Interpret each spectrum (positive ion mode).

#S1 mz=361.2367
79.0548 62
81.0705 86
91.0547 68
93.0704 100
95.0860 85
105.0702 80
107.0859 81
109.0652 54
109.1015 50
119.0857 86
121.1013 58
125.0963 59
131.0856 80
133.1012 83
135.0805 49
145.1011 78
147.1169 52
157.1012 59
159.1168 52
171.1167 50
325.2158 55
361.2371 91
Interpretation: The ion is C22H33O4+. Retention 7.7 min.
Fragment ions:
79.0548 C6H7+
81.0705 C6H9+
91.0547 C7H7+
93.0704 C7H9+
95.0860 C7H11+
105.0702 C8H9+
107.0859 C8H11+
109.0652 C7H9O+
109.1015 C8H13+
119.0857 C9H11+
125.0963 C8H13O+
135.0805 C9H11O+
147.1169 C11H15+
157.1012 C12H13+
159.1168 C12H15+
171.1167 C13H15+ (C9H18O4 lost)
325.2158 C22H29O2+ (2 H2O lost)
361.2371 C22H33O4+ precursor

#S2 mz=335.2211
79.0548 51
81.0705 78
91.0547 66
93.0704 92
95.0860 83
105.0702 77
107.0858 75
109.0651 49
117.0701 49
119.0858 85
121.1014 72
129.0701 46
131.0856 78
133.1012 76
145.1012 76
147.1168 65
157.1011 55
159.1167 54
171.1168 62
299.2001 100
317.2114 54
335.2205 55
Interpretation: The ion is C20H31O4+. Retention 7.7 min.
Fragment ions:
79.0548 C6H7+
81.0705 C6H9+
91.0547 C7H7+
93.0704 C7H9+
95.0860 C7H11+
105.0702 C8H9+
107.0858 C8H11+
109.0651 C7H9O+
117.0701 C9H9+
119.0858 C9H11+
129.0701 C10H9+
147.1168 C11H15+ (C9H16O4 lost)
157.1011 C12H13+ (C8H18O4 lost)
159.1167 C12H15+ (C8H16O4 lost)
171.1168 C13H15+ (C7H16O4 lost)
299.2001 C20H27O2+ (2 H2O lost)
317.2114 C20H29O3+ (H2O lost)
335.2205 C20H31O4+ precursor

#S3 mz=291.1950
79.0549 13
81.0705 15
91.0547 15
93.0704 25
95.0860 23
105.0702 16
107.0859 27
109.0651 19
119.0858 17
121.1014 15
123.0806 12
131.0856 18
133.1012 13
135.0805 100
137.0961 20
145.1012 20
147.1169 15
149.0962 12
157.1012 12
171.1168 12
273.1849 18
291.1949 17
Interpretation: Level 3: related to the [M+H]+ ion of Normethandrone, CC1(O)CCC2C3CCC4=CC(=O)CCC4C3CCC21C, with +O -CH2 (+1.9793 Da). Likely C18H26O3, observed as [M+H]+. Treat the relationship as a lead only. Retention 7.8 min.
Fragment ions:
79.0549 C6H7+
81.0705 C6H9+
91.0547 C7H7+
93.0704 C7H9+ (C11H18O3 lost)
95.0860 C7H11+ (C11H16O3 lost)
105.0702 C8H9+ (C10H18O3 lost)
107.0859 C8H11+ (C10H16O3 lost)
109.0651 C7H9O+ (C11H18O2 lost)
119.0858 C9H11+ (C9H16O3 lost)
135.0805 C9H11O+ (C9H16O2 lost)
137.0961 C9H13O+ (C9H14O2 lost)
147.1169 C11H15+ (C7H12O3 lost)
149.0962 C10H13O+ (C8H14O2 lost)
157.1012 C12H13+ (C6H14O3 lost)
171.1168 C13H15+ (C5H12O3 lost)
273.1849 C18H25O2+ (H2O lost)
291.1949 C18H27O3+ precursor

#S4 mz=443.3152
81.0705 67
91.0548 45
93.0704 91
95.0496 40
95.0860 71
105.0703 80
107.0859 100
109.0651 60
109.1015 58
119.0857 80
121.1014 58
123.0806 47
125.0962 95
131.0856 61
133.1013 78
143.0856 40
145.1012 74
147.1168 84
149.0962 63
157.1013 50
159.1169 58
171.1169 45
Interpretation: Ion C28H43O4+, likely [M+H]+ of C28H42O4; structure open. Retention 7.8 min.
Fragment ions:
81.0705 C6H9+
91.0548 C7H7+
93.0704 C7H9+
95.0496 C6H7O+
95.0860 C7H11+
105.0703 C8H9+
107.0859 C8H11+
109.0651 C7H9O+
109.1015 C8H13+
119.0857 C9H11+
125.0962 C8H13O+
143.0856 C11H11+
147.1168 C11H15+
149.0962 C10H13O+
157.1013 C12H13+
159.1169 C12H15+
171.1169 C13H15+

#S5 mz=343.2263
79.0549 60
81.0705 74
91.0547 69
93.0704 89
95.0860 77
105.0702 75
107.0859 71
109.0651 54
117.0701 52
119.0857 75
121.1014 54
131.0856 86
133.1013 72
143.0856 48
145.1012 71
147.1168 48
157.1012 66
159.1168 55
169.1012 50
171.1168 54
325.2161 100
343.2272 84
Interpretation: The ion is C22H31O3+. Retention 7.8 min.
Fragment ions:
79.0549 C6H7+
81.0705 C6H9+
91.0547 C7H7+
93.0704 C7H9+
95.0860 C7H11+
105.0702 C8H9+
107.0859 C8H11+
109.0651 C7H9O+
117.0701 C9H9+
119.0857 C9H11+
143.0856 C11H11+
147.1168 C11H15+ (C11H16O3 lost)
157.1012 C12H13+ (C10H18O3 lost)
159.1168 C12H15+ (C10H16O3 lost)
169.1012 C13H13+ (C9H18O3 lost)
171.1168 C13H15+ (C9H16O3 lost)
325.2161 C22H29O2+ (H2O lost)
343.2272 C22H31O3+ precursor

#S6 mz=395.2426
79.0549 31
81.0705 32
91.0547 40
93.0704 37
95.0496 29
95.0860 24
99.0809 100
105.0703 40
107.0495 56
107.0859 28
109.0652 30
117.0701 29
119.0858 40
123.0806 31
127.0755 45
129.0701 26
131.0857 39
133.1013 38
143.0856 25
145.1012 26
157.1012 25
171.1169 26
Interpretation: Ion C22H35O6+, likely [M+H]+ of C22H34O6; structure open. Retention 7.9 min.
Fragment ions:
79.0549 C6H7+
81.0705 C6H9+
91.0547 C7H7+
93.0704 C7H9+
95.0496 C6H7O+
95.0860 C7H11+
99.0809 C6H11O+
105.0703 C8H9+
107.0495 C7H7O+
107.0859 C8H11+
109.0652 C7H9O+
117.0701 C9H9+
119.0858 C9H11+
127.0755 C7H11O2+
129.0701 C10H9+
143.0856 C11H11+
157.1012 C12H13+
171.1169 C13H15+

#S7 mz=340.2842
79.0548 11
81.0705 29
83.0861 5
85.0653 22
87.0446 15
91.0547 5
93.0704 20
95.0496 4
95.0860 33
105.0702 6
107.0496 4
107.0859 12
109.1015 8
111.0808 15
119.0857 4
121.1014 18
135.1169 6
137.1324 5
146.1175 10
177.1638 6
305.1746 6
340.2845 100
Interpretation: The ion is C20H38NO3+. Retention 7.9 min.
Fragment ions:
79.0548 C6H7+
81.0705 C6H9+
83.0861 C6H11+
85.0653 C5H9O+
87.0446 C4H7O2+
91.0547 C7H7+
93.0704 C7H9+
95.0496 C6H7O+
95.0860 C7H11+
105.0702 C8H9+
107.0496 C7H7O+
107.0859 C8H11+
109.1015 C8H13+
111.0808 C7H11O+
119.0857 C9H11+
135.1169 C10H15+
137.1324 C10H17+
146.1175 C7H16NO2+ (C13H22O lost)
177.1638 C13H21+ (C7H17NO3 lost)
340.2845 C20H38NO3+ precursor

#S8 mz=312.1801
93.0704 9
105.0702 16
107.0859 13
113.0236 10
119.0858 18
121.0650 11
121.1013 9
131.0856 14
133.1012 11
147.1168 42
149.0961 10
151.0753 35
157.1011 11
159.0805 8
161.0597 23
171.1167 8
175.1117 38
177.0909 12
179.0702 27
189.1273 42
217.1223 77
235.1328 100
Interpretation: The ion is C16H26NO5+. Retention 8.0 min.
Fragment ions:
93.0704 C7H9+
105.0702 C8H9+
107.0859 C8H11+
113.0236 C5H5O3+ (C11H21NO2 lost)
119.0858 C9H11+ (C7H15NO5 lost)
121.0650 C8H9O+ (C8H17NO4 lost)
147.1168 C11H15+ (C5H11NO5 lost)
149.0961 C10H13O+ (C6H13NO4 lost)
151.0753 C9H11O2+ (C7H15NO3 lost)
157.1011 C12H13+ (C4H13NO5 lost)
159.0805 C11H11O+ (C5H15NO4 lost)
161.0597 C10H9O2+ (C6H17NO3 lost)
171.1167 C13H15+ (C3H11NO5 lost)
175.1117 C12H15O+ (C4H11NO4 lost)
177.0909 C11H13O2+ (C5H13NO3 lost)
179.0702 C10H11O3+ (C6H15NO2 lost)
189.1273 C13H17O+ (C3H9NO4 lost)
217.1223 C14H17O2+ (C2H9NO3 lost)
235.1328 C14H19O3+ (C2H7NO2 lost)

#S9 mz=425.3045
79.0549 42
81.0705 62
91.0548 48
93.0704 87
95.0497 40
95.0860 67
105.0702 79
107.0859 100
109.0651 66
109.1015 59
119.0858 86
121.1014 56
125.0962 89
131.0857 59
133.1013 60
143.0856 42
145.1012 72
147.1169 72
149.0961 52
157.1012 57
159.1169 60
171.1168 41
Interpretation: The ion is C28H41O3+. Retention 8.0 min.
Fragment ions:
79.0549 C6H7+
81.0705 C6H9+
91.0548 C7H7+
93.0704 C7H9+
95.0497 C6H7O+
95.0860 C7H11+
105.0702 C8H9+
107.0859 C8H11+
109.0651 C7H9O+
109.1015 C8H13+
119.0858 C9H11+
125.0962 C8H13O+
143.0856 C11H11+
147.1169 C11H15+
149.0961 C10H13O+
157.1012 C12H13+
159.1169 C12H15+
171.1168 C13H15+

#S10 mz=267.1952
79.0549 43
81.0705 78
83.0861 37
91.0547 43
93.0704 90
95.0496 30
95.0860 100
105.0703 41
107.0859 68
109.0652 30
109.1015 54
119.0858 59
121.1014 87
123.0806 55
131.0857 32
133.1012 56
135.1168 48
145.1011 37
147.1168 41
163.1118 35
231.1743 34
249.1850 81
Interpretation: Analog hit: FA 18:2;O3 | [M+H-H2O]+ | delta -44.0262 | -C2H4O. Ion formula C16H27O3+. The scaffold is a hypothesis. Retention 8.0 min.
Fragment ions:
79.0549 C6H7+ (C10H20O3 lost)
81.0705 C6H9+ (C10H18O3 lost)
83.0861 C6H11+ (C10H16O3 lost)
91.0547 C7H7+ (C9H20O3 lost)
93.0704 C7H9+ (C9H18O3 lost)
95.0496 C6H7O+ (C10H20O2 lost)
95.0860 C7H11+ (C9H16O3 lost)
105.0703 C8H9+ (C8H18O3 lost)
107.0859 C8H11+ (C8H16O3 lost)
109.0652 C7H9O+ (C9H18O2 lost)
109.1015 C8H13+ (C8H14O3 lost)
119.0858 C9H11+ (C7H16O3 lost)
135.1168 C10H15+ (C6H12O3 lost)
147.1168 C11H15+ (C5H12O3 lost)
163.1118 C11H15O+ (C5H12O2 lost)
231.1743 C16H23O+ (2 H2O lost)
249.1850 C16H25O2+ (H2O lost)

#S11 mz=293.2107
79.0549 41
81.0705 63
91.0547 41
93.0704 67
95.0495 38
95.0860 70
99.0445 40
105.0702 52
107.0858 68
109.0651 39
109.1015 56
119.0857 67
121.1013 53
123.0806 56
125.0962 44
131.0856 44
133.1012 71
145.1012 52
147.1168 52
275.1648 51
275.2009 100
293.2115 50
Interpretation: The ion is C18H29O3+. Class: Fatty Acyls. Retention 8.1 min.
Fragment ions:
79.0549 C6H7+
81.0705 C6H9+
91.0547 C7H7+
93.0704 C7H9+
95.0495 C6H7O+ (C12H22O2 lost)
95.0860 C7H11+ (C11H18O3 lost)
99.0445 C5H7O2+ (C13H22O lost)
105.0702 C8H9+ (C10H20O3 lost)
107.0858 C8H11+ (C10H18O3 lost)
109.0651 C7H9O+ (C11H20O2 lost)
109.1015 C8H13+ (C10H16O3 lost)
119.0857 C9H11+ (C9H18O3 lost)
125.0962 C8H13O+ (C10H16O2 lost)
147.1168 C11H15+ (C7H14O3 lost)
275.2009 C18H27O2+ (H2O lost)
293.2115 C18H29O3+ precursor

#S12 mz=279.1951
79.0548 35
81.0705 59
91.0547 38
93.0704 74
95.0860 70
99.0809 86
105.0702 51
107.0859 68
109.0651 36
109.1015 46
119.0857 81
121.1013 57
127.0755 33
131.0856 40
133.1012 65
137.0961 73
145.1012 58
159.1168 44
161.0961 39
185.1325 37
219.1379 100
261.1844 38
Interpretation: The ion is C17H27O3+. Retention 8.1 min.
Fragment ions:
79.0548 C6H7+
81.0705 C6H9+ (C11H18O3 lost)
91.0547 C7H7+ (C10H20O3 lost)
93.0704 C7H9+ (C10H18O3 lost)
95.0860 C7H11+ (C10H16O3 lost)
99.0809 C6H11O+ (C11H16O2 lost)
105.0702 C8H9+ (C9H18O3 lost)
107.0859 C8H11+ (C9H16O3 lost)
109.0651 C7H9O+ (C10H18O2 lost)
109.1015 C8H13+ (C9H14O3 lost)
119.0857 C9H11+ (C8H16O3 lost)
127.0755 C7H11O2+ (C10H16O lost)
137.0961 C9H13O+ (C8H14O2 lost)
159.1168 C12H15+ (C5H12O3 lost)
161.0961 C11H13O+ (C6H14O2 lost)
185.1325 C14H17+ (C3H10O3 lost)
219.1379 C14H19O2+ (C3H8O lost)
261.1844 C17H25O2+ (H2O lost)

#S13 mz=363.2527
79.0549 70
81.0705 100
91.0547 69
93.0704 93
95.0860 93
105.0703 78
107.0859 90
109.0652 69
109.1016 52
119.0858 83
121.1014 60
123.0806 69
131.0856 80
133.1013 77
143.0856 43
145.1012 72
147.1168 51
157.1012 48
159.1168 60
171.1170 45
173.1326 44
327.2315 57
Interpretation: The ion is C22H35O4+. Possibly formed in the source. Retention 8.1 min.
Fragment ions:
79.0549 C6H7+
81.0705 C6H9+
91.0547 C7H7+
93.0704 C7H9+
95.0860 C7H11+
105.0703 C8H9+
107.0859 C8H11+
109.0652 C7H9O+
109.1016 C8H13+
119.0858 C9H11+
143.0856 C11H11+
147.1168 C11H15+
157.1012 C12H13+
159.1168 C12H15+
171.1170 C13H15+ (C9H20O4 lost)
173.1326 C13H17+ (C9H18O4 lost)
327.2315 C22H31O2+ (2 H2O lost)

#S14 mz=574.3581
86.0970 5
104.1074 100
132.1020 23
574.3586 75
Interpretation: Best formula C29H51NO10 as [M+H]+; not identified further. Retention 8.2 min.
Fragment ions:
86.0970 C5H12N+
104.1074 C5H14NO+
132.1020 C6H14NO2+
574.3586 C29H52NO10+ precursor

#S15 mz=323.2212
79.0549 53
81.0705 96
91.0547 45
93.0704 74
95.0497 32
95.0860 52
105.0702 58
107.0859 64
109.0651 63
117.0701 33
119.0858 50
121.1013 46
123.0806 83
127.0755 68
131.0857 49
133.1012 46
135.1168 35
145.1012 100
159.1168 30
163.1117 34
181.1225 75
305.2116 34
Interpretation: The ion is C19H31O4+. Retention 8.2 min.
Fragment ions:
79.0549 C6H7+
81.0705 C6H9+
91.0547 C7H7+
93.0704 C7H9+
95.0497 C6H7O+
95.0860 C7H11+
105.0702 C8H9+
107.0859 C8H11+
109.0651 C7H9O+
117.0701 C9H9+
119.0858 C9H11+
127.0755 C7H11O2+ (C12H20O2 lost)
135.1168 C10H15+ (C9H16O4 lost)
159.1168 C12H15+ (C7H16O4 lost)
163.1117 C11H15O+ (C8H16O3 lost)
181.1225 C11H17O2+ (C8H14O2 lost)
305.2116 C19H29O3+ (H2O lost)

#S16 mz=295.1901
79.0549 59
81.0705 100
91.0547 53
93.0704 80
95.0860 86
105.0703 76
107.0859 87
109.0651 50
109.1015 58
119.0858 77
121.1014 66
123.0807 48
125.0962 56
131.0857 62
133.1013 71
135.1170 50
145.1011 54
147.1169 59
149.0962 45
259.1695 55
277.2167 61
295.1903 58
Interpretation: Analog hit: FA 18:2;O3 | [M+H-H2O]+ | delta -16.0313 | -CH4. That gives C17H27O4+. The link is tentative. Retention 8.2 min.
Fragment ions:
79.0549 C6H7+
81.0705 C6H9+
91.0547 C7H7+
93.0704 C7H9+
95.0860 C7H11+
105.0703 C8H9+ (C9H18O4 lost)
107.0859 C8H11+ (C9H16O4 lost)
109.0651 C7H9O+ (C10H18O3 lost)
109.1015 C8H13+ (C9H14O4 lost)
119.0858 C9H11+ (C8H16O4 lost)
125.0962 C8H13O+ (C9H14O3 lost)
135.1170 C10H15+ (C7H12O4 lost)
147.1169 C11H15+ (C6H12O4 lost)
149.0962 C10H13O+ (C7H14O3 lost)
259.1695 C17H23O2+ (2 H2O lost)
295.1903 C17H27O4+ precursor

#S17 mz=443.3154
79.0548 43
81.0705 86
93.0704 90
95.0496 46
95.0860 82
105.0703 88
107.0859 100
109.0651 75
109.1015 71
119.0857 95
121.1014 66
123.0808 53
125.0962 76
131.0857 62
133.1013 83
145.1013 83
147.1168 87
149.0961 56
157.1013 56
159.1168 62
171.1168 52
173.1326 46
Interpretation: The ion is C28H43O4+. Retention 8.2 min.
Fragment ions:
79.0548 C6H7+
81.0705 C6H9+
93.0704 C7H9+
95.0496 C6H7O+
95.0860 C7H11+
105.0703 C8H9+
107.0859 C8H11+
109.0651 C7H9O+
109.1015 C8H13+
119.0857 C9H11+
125.0962 C8H13O+
147.1168 C11H15+
149.0961 C10H13O+
157.1013 C12H13+
159.1168 C12H15+
171.1168 C13H15+
173.1326 C13H17+

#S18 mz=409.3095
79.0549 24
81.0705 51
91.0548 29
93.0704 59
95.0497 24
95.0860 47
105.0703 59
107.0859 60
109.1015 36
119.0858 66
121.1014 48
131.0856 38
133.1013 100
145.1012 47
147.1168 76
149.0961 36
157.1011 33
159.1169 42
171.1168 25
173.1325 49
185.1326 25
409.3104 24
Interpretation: The ion is C28H41O2+. Retention 8.2 min.
Fragment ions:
79.0549 C6H7+
81.0705 C6H9+
91.0548 C7H7+
93.0704 C7H9+
95.0497 C6H7O+
95.0860 C7H11+
105.0703 C8H9+
107.0859 C8H11+
109.1015 C8H13+
119.0858 C9H11+
147.1168 C11H15+
149.0961 C10H13O+
157.1011 C12H13+
159.1169 C12H15+
171.1168 C13H15+
173.1325 C13H17+
185.1326 C14H17+
409.3104 C28H41O2+ precursor

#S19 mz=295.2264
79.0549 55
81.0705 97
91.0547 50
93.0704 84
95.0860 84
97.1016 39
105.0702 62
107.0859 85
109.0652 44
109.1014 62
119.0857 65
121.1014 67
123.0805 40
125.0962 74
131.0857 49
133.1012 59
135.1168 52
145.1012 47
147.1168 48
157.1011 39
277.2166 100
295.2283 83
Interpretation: The ion is C18H31O3+. Retention 8.3 min.
Fragment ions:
79.0549 C6H7+
81.0705 C6H9+
91.0547 C7H7+
93.0704 C7H9+
95.0860 C7H11+
97.1016 C7H13+ (C11H18O3 lost)
105.0702 C8H9+ (C10H22O3 lost)
107.0859 C8H11+ (C10H20O3 lost)
109.0652 C7H9O+ (C11H22O2 lost)
109.1014 C8H13+ (C10H18O3 lost)
119.0857 C9H11+ (C9H20O3 lost)
125.0962 C8H13O+ (C10H18O2 lost)
135.1168 C10H15+ (C8H16O3 lost)
147.1168 C11H15+ (C7H16O3 lost)
157.1011 C12H13+ (C6H18O3 lost)
277.2166 C18H29O2+ (H2O lost)
295.2283 C18H31O3+ precursor

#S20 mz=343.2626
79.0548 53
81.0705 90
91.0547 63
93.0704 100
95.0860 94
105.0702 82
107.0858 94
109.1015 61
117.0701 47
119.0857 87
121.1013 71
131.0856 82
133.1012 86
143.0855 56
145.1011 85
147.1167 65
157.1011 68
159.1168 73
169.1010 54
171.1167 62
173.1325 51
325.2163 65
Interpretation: The ion is C23H35O2+. Retention 8.3 min.
Fragment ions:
79.0548 C6H7+
81.0705 C6H9+
91.0547 C7H7+
93.0704 C7H9+
95.0860 C7H11+
105.0702 C8H9+
107.0858 C8H11+
109.1015 C8H13+
117.0701 C9H9+
119.0857 C9H11+
143.0855 C11H11+
147.1167 C11H15+ (C12H20O2 lost)
157.1011 C12H13+ (C11H22O2 lost)
159.1168 C12H15+ (C11H20O2 lost)
169.1010 C13H13+ (C10H22O2 lost)
171.1167 C13H15+ (C10H20O2 lost)
173.1325 C13H17+ (C10H18O2 lost)

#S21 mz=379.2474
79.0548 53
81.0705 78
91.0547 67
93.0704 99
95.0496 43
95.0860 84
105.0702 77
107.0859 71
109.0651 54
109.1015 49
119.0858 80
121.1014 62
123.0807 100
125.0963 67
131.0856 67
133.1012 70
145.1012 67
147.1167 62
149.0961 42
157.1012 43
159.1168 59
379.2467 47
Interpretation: Ion C22H35O5+, likely [M+H]+ of C22H34O5; structure open. Retention 8.3 min.
Fragment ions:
79.0548 C6H7+
81.0705 C6H9+
91.0547 C7H7+
93.0704 C7H9+
95.0496 C6H7O+
95.0860 C7H11+
105.0702 C8H9+
107.0859 C8H11+
109.0651 C7H9O+
109.1015 C8H13+
119.0858 C9H11+
125.0963 C8H13O+
147.1167 C11H15+
149.0961 C10H13O+
157.1012 C12H13+
159.1168 C12H15+
379.2467 C22H35O5+ precursor

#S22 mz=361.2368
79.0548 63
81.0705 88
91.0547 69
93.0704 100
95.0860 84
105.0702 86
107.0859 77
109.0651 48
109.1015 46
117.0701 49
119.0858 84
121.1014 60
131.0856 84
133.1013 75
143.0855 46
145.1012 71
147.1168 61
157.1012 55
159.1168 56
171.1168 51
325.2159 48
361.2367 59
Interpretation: Ion C22H33O4+, likely [M+H]+ of C22H32O4; structure open. Retention 8.3 min.
Fragment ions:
79.0548 C6H7+
81.0705 C6H9+
91.0547 C7H7+
93.0704 C7H9+
95.0860 C7H11+
105.0702 C8H9+
107.0859 C8H11+
109.0651 C7H9O+
109.1015 C8H13+
117.0701 C9H9+
119.0858 C9H11+
143.0855 C11H11+
147.1168 C11H15+
157.1012 C12H13+
159.1168 C12H15+
171.1168 C13H15+ (C9H18O4 lost)
325.2159 C22H29O2+ (2 H2O lost)
361.2367 C22H33O4+ precursor

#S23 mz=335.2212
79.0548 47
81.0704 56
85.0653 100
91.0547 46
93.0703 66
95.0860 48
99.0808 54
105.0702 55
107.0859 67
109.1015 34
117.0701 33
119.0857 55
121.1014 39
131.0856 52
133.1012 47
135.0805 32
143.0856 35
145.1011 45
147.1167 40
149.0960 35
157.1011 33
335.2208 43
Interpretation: Ion C20H31O4+, likely [M+H]+ of C20H30O4; structure open. Retention 8.3 min.
Fragment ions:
79.0548 C6H7+
81.0704 C6H9+
85.0653 C5H9O+
91.0547 C7H7+
93.0703 C7H9+
95.0860 C7H11+
99.0808 C6H11O+
105.0702 C8H9+
107.0859 C8H11+
109.1015 C8H13+
117.0701 C9H9+
119.0857 C9H11+
135.0805 C9H11O+
143.0856 C11H11+ (C9H20O4 lost)
147.1167 C11H15+ (C9H16O4 lost)
149.0960 C10H13O+ (C10H18O3 lost)
157.1011 C12H13+ (C8H18O4 lost)
335.2208 C20H31O4+ precursor

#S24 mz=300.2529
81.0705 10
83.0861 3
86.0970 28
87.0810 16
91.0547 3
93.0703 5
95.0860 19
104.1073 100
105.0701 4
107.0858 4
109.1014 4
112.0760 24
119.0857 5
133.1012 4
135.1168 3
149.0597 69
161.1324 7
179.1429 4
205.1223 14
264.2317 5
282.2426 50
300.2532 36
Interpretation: Ion C17H34NO3+, likely [M+H]+ of C17H33NO3; structure open. Retention 8.3 min.
Fragment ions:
81.0705 C6H9+
86.0970 C5H12N+
87.0810 C5H11O+
93.0703 C7H9+
95.0860 C7H11+
104.1073 C5H14NO+ (C12H20O2 lost)
105.0701 C8H9+ (C9H25NO3 lost)
112.0760 C6H10NO+ (C11H24O2 lost)
119.0857 C9H11+ (C8H23NO3 lost)
161.1324 C12H17+ (C5H17NO3 lost)
264.2317 C17H30NO+ (2 H2O lost)
282.2426 C17H32NO2+ (H2O lost)
300.2532 C17H34NO3+ precursor

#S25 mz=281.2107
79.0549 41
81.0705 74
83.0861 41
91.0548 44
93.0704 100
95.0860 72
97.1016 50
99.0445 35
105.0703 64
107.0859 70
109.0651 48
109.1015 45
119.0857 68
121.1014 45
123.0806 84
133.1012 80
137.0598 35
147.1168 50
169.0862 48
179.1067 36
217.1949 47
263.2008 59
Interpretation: The ion is C17H29O3+. Retention 8.4 min.
Fragment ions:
79.0549 C6H7+
81.0705 C6H9+
83.0861 C6H11+ (C11H18O3 lost)
91.0548 C7H7+ (C10H22O3 lost)
93.0704 C7H9+ (C10H20O3 lost)
95.0860 C7H11+ (C10H18O3 lost)
97.1016 C7H13+ (C10H16O3 lost)
99.0445 C5H7O2+ (C12H22O lost)
105.0703 C8H9+ (C9H20O3 lost)
107.0859 C8H11+ (C9H18O3 lost)
109.0651 C7H9O+ (C10H20O2 lost)
109.1015 C8H13+ (C9H16O3 lost)
119.0857 C9H11+ (C8H18O3 lost)
137.0598 C8H9O2+ (C9H20O lost)
147.1168 C11H15+ (C6H14O3 lost)
169.0862 C9H13O3+ (C8H16 lost)
179.1067 C11H15O2+ (C6H14O lost)
217.1949 C16H25+ (CH2O2 + H2O lost)
263.2008 C17H27O2+ (H2O lost)

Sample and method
Source given for the study: environmental samples
Mass spectrometer: Q Exactive
This injection: setting: sea foam; method: positive mode; material: seawater dissolved organic matter; extract: PPL solid-phase extraction
Project: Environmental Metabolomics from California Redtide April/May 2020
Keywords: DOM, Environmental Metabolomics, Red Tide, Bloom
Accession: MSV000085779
